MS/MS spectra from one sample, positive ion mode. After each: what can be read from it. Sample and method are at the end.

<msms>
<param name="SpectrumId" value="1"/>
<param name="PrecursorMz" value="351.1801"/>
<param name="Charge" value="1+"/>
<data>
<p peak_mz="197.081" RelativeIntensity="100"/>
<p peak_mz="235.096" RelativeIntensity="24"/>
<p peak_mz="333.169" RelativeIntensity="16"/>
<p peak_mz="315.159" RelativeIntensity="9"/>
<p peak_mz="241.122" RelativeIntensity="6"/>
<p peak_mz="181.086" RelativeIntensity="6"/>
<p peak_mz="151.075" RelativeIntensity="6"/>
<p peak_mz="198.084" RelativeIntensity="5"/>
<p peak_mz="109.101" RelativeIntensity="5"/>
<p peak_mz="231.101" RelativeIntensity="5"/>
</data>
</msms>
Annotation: Assigned ions: 333.169 C19H25O5+, 235.096 C13H15O4+, 197.081 C10H13O4+. Composition C19H27O6+; not identified further. Estimated probability 0.99. RT 5.4 min.

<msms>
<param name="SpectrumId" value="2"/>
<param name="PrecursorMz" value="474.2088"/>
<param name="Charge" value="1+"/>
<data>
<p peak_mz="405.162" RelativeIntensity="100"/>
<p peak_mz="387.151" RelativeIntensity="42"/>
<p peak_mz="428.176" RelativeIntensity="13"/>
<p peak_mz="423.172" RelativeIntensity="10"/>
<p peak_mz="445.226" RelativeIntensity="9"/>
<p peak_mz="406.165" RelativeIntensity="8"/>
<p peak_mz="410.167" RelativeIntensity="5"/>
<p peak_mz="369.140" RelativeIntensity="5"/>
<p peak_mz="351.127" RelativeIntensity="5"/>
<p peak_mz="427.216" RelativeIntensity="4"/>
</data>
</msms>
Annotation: Unassigned. RT 5.4 min.

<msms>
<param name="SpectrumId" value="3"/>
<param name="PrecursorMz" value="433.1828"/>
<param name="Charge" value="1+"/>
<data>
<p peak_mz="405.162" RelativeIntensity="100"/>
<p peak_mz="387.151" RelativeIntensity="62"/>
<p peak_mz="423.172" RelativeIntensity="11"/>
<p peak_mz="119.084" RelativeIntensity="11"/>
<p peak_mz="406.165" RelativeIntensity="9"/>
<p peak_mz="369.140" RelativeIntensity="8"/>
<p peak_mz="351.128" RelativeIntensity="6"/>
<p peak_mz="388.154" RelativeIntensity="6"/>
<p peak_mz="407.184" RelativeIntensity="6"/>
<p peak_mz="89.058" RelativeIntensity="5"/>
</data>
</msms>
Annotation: Unassigned. RT 5.4 min.

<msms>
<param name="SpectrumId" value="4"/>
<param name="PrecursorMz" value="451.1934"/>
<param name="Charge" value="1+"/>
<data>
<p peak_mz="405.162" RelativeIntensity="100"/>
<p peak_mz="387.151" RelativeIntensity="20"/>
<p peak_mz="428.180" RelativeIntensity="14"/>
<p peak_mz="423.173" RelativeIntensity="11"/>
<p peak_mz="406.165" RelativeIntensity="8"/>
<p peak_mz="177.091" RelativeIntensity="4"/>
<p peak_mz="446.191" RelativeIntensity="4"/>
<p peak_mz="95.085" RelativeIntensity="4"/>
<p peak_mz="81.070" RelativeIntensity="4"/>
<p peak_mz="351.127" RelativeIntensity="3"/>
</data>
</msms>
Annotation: Unassigned. RT 5.5 min.

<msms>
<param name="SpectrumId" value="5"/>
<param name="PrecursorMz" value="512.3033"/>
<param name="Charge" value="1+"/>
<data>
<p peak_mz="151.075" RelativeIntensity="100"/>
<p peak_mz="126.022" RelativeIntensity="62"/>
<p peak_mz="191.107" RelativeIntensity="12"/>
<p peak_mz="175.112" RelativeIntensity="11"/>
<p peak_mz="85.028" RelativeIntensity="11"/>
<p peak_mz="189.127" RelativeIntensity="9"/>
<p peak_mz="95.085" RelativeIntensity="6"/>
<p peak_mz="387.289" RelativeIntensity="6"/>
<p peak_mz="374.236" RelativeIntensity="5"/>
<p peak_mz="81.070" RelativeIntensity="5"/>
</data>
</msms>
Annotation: Peaks explained: 151.075 C9H11O2+, 126.022 C2H8NO3S+. Ion C27H46NO6S+, likely [M+H]+ of C27H45NO6S; structure open. Estimated probability 0.82. RT 5.5 min.
Ranked candidates for C27H45NO6S [M+H]+: Cc1c(O)cc2c(c1C)OC(C)(CCCC(C)CCCC(C)CCC(=O)NCCS(=O)(=O)O)CC2 (in silico): 0.17 | none of these: 0.83

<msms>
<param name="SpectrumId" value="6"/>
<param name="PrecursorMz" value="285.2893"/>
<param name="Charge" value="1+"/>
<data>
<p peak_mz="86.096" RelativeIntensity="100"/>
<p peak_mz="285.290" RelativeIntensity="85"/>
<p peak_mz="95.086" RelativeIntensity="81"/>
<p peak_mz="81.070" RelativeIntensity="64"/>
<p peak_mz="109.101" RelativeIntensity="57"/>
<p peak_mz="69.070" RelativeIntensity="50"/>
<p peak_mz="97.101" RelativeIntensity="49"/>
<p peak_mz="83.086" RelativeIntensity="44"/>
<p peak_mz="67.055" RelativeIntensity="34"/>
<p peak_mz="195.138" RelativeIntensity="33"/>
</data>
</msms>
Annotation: Assigned ions: 95.086 C7H11+, 86.096 C5H12N+, 81.070 C6H9+. Ion C17H37N2O+, likely [M+H]+ of C17H36N2O; structure open. Estimated probability 0.76. RT 5.5 min.

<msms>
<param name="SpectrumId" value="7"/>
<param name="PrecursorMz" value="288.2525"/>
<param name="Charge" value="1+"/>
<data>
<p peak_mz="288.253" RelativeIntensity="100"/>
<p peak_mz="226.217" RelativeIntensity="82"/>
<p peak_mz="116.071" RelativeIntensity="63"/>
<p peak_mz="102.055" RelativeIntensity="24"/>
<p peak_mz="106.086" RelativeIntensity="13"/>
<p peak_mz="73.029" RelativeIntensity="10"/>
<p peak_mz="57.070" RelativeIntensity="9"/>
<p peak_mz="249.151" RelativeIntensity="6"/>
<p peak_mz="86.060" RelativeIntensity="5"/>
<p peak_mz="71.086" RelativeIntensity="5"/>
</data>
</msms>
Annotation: Peaks explained: 226.217 C14H28NO+, 116.071 C5H10NO2+, 106.086 C4H12NO2+, 102.055 C4H8NO2+. Ion C16H34NO3+, likely [M+H]+ of C16H33NO3; structure open. Estimated probability 0.80. RT 5.6 min.

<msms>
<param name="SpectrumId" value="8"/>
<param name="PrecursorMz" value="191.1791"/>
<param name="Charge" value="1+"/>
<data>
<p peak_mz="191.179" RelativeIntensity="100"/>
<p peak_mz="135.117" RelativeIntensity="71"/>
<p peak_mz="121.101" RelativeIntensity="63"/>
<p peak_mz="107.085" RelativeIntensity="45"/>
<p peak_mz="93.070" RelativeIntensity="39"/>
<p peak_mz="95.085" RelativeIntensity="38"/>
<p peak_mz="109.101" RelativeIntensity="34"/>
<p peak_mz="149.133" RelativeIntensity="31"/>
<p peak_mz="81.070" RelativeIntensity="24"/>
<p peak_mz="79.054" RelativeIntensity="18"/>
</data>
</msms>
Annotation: Fragment formulas: 135.117 C10H15+, 121.101 C9H13+. Composition C14H23+; not identified further. Estimated probability 1.00. RT 5.6 min.

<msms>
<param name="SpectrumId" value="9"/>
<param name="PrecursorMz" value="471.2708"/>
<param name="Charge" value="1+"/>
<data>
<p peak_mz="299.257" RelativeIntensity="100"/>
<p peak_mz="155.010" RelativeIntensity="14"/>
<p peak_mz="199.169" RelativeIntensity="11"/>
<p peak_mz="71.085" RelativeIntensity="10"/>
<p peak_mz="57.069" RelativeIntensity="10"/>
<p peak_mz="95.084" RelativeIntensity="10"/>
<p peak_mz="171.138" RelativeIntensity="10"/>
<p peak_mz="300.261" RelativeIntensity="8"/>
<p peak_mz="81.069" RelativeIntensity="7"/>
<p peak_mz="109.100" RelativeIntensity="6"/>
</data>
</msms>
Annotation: Peaks explained: 299.257 C18H35O3+, 199.169 C12H23O2+, 155.010 C3H8O5P+, 71.085 C5H11+. Lipid LPG 15:0 (C21H43O9P, [M+H]+); chains and positions are not fixed. Estimated probability 0.91. RT 5.7 min.

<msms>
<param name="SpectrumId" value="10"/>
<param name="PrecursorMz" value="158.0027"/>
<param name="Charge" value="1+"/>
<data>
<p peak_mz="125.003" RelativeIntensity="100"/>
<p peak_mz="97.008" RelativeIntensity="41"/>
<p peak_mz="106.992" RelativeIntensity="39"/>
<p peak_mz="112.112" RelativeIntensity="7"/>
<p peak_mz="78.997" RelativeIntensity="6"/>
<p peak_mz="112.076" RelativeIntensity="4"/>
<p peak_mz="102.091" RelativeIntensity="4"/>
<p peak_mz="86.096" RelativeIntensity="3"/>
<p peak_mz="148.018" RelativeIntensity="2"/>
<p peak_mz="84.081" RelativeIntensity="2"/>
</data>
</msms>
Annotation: Not annotated. RT 5.7 min.

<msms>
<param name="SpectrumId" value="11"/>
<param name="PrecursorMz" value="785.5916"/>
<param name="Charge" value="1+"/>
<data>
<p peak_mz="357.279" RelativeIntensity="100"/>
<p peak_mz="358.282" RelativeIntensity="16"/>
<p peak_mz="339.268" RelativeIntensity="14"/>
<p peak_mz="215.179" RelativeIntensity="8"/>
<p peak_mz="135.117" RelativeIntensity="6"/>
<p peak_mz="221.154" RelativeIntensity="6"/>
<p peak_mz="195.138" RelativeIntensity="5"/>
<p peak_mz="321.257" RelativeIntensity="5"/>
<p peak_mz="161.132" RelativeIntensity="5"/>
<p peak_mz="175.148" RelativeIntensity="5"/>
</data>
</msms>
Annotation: Fragments: 357.279 C24H37O2+, 339.268 C24H35O+, 221.154 C14H21O2+, 215.179 C16H23+, 195.138 C12H19O2+, 135.117 C10H15+. Composition C48H81O8+; not identified further. Estimated probability 1.00. RT 5.7 min.
Ranked candidates for C24H40O4 [2M+H]+: Deoxycholic acid, CC(CCC(=O)O)C1CCC2C3CCC4CC(O)CCC4(C)C3CC(O)C12C: 0.30 | ChenoDeoxyCholic acid, CC(CCC(=O)O)C1CCC2C3C(O)CC4CC(O)CCC4(C)C3CCC12C: 0.13 | Hyodeoxycholic acid, CC(CCC(=O)O)C1CCC2C3CC(O)C4CC(O)CCC4(C)C3CCC12C: 0.05 | CC(CCC(=O)O)C1CCC2C3CCC4CC(O)CCC4(C)C3C(O)CC12C: 0.04 | 1beta,3alpha-Dihydroxy-5beta-cholan-24-oic Acid, CC(CCC(=O)O)C1CCC2C3CCC4CC(O)CC(O)C4(C)C3CCC12C: 0.03 | none of these: 0.45

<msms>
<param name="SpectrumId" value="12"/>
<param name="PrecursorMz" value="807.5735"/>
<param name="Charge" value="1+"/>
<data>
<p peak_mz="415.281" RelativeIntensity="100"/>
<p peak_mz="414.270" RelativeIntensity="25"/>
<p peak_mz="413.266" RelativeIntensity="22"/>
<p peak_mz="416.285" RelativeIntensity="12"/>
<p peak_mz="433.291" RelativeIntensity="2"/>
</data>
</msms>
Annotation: Composition C48H80NaO8+; not identified further. Estimated probability 1.00. RT 5.7 min.

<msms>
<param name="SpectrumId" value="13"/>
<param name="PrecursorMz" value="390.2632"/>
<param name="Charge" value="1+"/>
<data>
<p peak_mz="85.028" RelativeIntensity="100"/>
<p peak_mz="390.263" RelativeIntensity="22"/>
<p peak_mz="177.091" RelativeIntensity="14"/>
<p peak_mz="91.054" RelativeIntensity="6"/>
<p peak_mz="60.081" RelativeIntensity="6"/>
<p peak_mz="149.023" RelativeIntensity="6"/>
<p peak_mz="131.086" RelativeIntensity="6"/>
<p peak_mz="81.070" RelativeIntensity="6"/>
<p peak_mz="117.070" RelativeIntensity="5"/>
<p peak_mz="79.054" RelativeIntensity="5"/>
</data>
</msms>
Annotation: Assigned ions: 177.091 C11H13O2+, 91.054 C7H7+, 85.028 C4H5O2+, 60.081 C3H10N+. Composition C23H36NO4+; not identified further. Estimated probability 0.99. RT 5.7 min.

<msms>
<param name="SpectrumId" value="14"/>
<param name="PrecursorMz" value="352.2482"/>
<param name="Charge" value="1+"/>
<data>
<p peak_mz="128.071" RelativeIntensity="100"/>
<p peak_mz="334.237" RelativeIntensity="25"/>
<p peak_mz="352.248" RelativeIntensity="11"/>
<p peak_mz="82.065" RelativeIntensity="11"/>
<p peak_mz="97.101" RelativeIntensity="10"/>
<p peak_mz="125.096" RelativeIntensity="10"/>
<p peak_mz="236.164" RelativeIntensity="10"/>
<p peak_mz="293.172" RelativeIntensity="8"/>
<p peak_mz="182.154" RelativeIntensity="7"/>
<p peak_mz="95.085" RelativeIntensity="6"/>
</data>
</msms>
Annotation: Peaks explained: 334.237 C20H32NO3+, 128.071 C6H10NO2+, 82.065 C5H8N+. Composition C20H34NO4+; not identified further. Estimated probability 0.99. RT 5.8 min.

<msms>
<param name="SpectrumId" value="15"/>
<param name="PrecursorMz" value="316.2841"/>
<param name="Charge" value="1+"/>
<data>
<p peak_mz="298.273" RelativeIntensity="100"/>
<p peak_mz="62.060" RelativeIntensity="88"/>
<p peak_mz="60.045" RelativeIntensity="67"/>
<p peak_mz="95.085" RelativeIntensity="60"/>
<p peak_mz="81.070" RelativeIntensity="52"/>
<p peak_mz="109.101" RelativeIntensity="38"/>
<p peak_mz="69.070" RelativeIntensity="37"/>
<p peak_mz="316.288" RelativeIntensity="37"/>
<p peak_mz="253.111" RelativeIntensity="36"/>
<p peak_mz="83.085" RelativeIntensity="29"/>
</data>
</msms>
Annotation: Fragments: 298.273 C18H36NO2+, 62.060 C2H8NO+, 60.045 C2H6NO+. Ion C18H38NO3+, likely [M+H]+ of C18H37NO3; structure open. Estimated probability 0.73. RT 5.8 min.

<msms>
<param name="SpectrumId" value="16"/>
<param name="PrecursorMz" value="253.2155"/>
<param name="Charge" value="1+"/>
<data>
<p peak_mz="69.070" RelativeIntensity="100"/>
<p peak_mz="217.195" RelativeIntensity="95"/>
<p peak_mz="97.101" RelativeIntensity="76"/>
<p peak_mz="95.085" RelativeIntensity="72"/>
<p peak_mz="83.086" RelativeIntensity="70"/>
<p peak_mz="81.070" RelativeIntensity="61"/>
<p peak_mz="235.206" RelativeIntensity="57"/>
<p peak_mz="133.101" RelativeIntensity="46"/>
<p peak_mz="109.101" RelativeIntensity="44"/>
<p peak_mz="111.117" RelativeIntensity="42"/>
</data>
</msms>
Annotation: Fragment formulas: 217.195 C16H25+, 69.070 C5H9+. Composition C16H29O2+; not identified further. Estimated probability 1.00. RT 5.9 min.

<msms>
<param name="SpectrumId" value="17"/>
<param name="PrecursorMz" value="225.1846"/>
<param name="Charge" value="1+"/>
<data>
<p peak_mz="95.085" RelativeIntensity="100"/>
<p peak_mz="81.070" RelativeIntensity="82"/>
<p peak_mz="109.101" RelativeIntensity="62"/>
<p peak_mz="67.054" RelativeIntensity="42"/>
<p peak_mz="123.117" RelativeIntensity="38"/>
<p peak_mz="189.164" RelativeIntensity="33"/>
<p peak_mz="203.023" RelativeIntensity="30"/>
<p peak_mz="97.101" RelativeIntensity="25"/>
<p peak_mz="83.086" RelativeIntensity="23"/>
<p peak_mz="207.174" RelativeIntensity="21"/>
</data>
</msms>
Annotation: Peaks explained: 109.101 C8H13+, 95.085 C7H11+, 81.070 C6H9+, 67.054 C5H7+. Composition C14H25O2+; not identified further. Estimated probability 1.00. RT 5.9 min.

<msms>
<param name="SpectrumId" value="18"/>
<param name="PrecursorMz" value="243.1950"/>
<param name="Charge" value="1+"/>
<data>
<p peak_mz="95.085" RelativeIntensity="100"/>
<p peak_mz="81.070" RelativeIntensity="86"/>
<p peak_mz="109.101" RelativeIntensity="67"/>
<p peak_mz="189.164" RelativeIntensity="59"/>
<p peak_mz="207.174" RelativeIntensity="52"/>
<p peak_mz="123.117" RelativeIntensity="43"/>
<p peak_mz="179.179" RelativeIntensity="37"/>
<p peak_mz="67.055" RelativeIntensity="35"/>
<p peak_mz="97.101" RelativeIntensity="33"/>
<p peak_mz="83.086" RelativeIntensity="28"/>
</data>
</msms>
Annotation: Fragment formulas: 95.085 C7H11+, 81.070 C6H9+. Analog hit: Nephrosteranic acid | CCCCCCCCCCCC1OC(=O)C(C)C1C(=O)O | [M+H]+ | delta -56.0262 | -C3H4O. Likely C14H26O3, observed as [M+H]+. The scaffold is a hypothesis. RT 5.9 min.

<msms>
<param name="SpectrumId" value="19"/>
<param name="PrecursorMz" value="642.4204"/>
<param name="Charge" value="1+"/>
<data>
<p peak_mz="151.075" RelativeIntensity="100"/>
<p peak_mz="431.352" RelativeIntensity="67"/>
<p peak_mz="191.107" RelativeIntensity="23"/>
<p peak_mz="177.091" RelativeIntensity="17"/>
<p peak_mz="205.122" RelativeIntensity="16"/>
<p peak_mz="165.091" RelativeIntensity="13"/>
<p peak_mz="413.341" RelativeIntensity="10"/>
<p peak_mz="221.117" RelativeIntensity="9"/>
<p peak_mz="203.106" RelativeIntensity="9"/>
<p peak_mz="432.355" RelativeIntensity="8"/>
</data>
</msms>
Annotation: Fragments: 431.352 C28H47O3+, 151.075 C9H11O2+. Ion C34H60NO10+, likely [M+NH4]+ of C34H56O10; structure open. Estimated probability 0.98. RT 5.9 min.

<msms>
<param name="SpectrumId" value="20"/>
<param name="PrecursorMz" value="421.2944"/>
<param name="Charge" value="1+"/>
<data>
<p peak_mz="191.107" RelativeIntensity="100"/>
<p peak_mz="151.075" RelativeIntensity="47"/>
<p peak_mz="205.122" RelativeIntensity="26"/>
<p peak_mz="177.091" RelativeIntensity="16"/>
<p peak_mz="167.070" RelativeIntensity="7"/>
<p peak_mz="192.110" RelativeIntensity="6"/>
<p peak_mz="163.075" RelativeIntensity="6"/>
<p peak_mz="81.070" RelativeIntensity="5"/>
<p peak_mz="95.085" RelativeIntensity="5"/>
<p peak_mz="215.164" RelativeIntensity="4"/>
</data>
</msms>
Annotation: Assigned ions: 205.122 C13H17O2+, 191.107 C12H15O2+, 151.075 C9H11O2+. Composition C25H41O5+; not identified further. Estimated probability 0.92. RT 6.0 min.

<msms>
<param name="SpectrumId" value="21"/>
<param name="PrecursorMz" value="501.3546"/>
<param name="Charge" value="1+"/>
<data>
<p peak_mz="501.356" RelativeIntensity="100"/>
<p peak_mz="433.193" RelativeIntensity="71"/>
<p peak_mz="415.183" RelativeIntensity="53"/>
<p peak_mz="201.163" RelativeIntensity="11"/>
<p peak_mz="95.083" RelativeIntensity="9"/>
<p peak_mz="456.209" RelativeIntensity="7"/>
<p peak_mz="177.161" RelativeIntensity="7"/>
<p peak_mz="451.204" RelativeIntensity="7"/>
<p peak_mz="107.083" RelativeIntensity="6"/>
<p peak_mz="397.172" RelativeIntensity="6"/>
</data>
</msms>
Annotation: No annotation. RT 6.0 min.

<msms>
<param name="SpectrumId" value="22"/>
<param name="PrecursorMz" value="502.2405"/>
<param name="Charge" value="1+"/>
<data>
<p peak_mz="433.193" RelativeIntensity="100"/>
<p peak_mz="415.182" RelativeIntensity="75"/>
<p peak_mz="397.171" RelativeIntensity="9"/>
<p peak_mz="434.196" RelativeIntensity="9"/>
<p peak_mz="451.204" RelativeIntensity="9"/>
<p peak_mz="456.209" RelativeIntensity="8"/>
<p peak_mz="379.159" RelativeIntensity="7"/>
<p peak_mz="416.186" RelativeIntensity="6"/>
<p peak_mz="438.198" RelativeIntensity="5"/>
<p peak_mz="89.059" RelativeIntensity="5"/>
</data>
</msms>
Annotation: No annotation. RT 6.1 min.

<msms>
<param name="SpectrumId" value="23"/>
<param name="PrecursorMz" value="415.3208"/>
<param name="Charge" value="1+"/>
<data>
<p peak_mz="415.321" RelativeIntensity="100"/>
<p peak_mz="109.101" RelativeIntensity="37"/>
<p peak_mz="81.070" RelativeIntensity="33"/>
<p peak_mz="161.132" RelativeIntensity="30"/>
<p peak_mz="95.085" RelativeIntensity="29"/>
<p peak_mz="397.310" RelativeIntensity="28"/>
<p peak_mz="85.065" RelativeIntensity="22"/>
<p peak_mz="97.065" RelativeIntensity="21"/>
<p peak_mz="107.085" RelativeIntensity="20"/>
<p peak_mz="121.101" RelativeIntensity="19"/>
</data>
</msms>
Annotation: Main product ions: 397.310 C27H41O2+, 161.132 C12H17+, 109.101 C8H13+, 95.085 C7H11+, 85.065 C5H9O+, 81.070 C6H9+. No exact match. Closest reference: cholestan-6-oxo-3,5-diol (LMST01010126), CC(C)CCCC(C)C1CCC2C3CC(=O)C4(O)CC(O)CCC4(C)C3CCC12C ([M+H-H2O]+ 401.3414), shifted by +13.9793 (+O -H2). Ion formula C27H43O3+. The link is tentative. RT 6.2 min.

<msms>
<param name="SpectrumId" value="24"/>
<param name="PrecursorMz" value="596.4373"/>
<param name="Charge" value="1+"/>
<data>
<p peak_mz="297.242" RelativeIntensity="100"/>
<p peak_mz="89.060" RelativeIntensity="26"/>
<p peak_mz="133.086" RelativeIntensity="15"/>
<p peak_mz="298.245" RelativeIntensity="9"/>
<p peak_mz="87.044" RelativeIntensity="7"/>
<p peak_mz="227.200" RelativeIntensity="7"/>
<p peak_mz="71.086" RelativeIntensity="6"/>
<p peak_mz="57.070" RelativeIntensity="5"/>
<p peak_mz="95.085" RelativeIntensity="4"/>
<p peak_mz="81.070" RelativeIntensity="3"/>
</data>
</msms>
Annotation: Fragment formulas: 297.242 C18H33O3+, 89.060 C4H9O2+. Ion C30H62NO10+, likely [M+NH4]+ of C30H58O10; structure open. Estimated probability 0.96. RT 6.3 min.

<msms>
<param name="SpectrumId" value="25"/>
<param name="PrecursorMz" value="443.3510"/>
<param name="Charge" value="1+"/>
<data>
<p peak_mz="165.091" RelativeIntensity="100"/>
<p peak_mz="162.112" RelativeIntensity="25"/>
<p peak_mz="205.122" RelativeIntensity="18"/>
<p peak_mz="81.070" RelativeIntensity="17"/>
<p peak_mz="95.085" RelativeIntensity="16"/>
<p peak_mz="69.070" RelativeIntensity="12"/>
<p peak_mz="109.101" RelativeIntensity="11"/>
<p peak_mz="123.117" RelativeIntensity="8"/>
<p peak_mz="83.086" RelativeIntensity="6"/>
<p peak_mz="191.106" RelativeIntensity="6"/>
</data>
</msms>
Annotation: Peaks explained: 205.122 C13H17O2+, 165.091 C10H13O2+, 95.085 C7H11+, 81.070 C6H9+. Composition C29H47O3+; not identified further. Estimated probability 1.00. RT 6.3 min.

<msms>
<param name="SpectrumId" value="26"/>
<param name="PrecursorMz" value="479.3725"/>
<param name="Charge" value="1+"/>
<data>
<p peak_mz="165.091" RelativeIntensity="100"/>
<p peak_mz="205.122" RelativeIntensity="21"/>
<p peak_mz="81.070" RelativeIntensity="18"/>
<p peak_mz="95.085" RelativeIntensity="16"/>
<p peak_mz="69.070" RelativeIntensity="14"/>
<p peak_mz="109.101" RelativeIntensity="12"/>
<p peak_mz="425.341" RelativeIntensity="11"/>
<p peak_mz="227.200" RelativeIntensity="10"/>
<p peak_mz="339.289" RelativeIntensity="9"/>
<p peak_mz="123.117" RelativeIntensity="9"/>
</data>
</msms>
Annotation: Peaks explained: 205.122 C13H17O2+, 165.091 C10H13O2+, 95.085 C7H11+, 81.070 C6H9+. Ion C29H51O5+, likely [M+H]+ of C29H50O5; structure open. Estimated probability 0.95. RT 6.3 min.
Ranked candidates for C29H50O5 [M+H]+: Cc1c(C)c2c(c(C)c1O)CCC(C)(CCCC(C)CCCC(C)(O)CCC(O)C(C)(C)O)O2: 0.30 | Cc1c(C)c2c(c(C)c1O)CCC(C)(CCCC(CO)CCCC(CO)CCCC(C)CO)O2: 0.12 | CCC(O)C(O)CCC(C)(O)CCCC(C)CCCC1(C)CCc2c(C)c(O)c(C)c(C)c2O1: 0.06 | none of these: 0.52

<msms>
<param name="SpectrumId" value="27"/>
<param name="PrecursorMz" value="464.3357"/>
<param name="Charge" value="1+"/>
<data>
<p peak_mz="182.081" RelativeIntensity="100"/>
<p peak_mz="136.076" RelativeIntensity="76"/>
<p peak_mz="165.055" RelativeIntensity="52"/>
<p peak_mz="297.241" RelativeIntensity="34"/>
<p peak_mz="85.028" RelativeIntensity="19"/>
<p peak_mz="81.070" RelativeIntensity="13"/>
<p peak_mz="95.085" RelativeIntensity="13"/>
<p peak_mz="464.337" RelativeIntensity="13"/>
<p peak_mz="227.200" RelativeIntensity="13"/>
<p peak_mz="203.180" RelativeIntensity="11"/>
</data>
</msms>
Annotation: Main product ions: 182.081 C9H12NO3+, 165.055 C9H9O3+, 136.076 C8H10NO+. Ion C27H46NO5+, likely [M+H]+ of C27H45NO5; structure open. Likely class: Carboxylic acids and derivatives. Estimated probability 0.90. RT 6.3 min.

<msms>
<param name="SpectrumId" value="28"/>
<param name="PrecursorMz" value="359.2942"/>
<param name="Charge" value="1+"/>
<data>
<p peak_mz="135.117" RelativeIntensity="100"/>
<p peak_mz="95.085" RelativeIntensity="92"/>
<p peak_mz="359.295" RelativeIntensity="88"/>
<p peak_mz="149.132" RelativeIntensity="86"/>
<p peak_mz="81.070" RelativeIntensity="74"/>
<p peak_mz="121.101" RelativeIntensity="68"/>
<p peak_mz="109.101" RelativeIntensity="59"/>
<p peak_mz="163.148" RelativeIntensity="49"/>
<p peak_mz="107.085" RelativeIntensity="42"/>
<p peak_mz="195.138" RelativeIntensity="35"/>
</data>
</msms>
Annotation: Main product ions: 135.117 C10H15+, 95.085 C7H11+. Composition C24H39O2+; not identified further. Likely class: Steroids and steroid derivatives. Estimated probability 1.00. RT 6.7 min.

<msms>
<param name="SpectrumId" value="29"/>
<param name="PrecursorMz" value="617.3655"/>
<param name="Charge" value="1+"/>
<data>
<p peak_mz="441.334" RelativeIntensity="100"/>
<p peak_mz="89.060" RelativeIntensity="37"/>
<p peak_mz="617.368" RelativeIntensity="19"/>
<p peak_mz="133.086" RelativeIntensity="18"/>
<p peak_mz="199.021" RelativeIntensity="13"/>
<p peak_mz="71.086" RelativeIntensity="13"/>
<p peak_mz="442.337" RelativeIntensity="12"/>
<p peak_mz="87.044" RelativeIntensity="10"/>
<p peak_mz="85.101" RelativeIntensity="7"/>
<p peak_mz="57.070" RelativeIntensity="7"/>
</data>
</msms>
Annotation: Main product ions: 199.021 C6H8NaO6+, 71.086 C5H11+. Ion C33H54NaO9+, likely [M+Na]+ of C33H54O9; structure open. Estimated probability 0.98. RT 6.7 min.

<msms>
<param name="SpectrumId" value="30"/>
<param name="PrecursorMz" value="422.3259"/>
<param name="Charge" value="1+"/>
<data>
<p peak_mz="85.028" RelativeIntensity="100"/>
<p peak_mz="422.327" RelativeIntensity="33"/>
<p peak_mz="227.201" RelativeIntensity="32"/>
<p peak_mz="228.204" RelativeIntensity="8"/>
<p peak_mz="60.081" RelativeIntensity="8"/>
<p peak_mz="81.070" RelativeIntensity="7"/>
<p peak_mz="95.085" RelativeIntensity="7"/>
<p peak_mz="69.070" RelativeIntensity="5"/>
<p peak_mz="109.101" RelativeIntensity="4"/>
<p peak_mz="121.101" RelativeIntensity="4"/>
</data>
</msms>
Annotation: Main product ions: 227.201 C14H27O2+, 95.085 C7H11+, 85.028 C4H5O2+, 81.070 C6H9+, 69.070 C5H9+, 60.081 C3H10N+. Level 3: CAR 18:3 | C25H43NO4 | [M+H]+. The chain is known only by its carbons and double bonds. RT 6.8 min.

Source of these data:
Species: Homo sapiens
Mass spectrometer: Q Exactive
Study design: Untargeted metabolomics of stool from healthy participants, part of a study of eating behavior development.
Extract: ethanol-water (9:1)
Clinical group: healthy
Method: C18 RP-UHPLC, Q Exactive, positive mode
Material: stool
Data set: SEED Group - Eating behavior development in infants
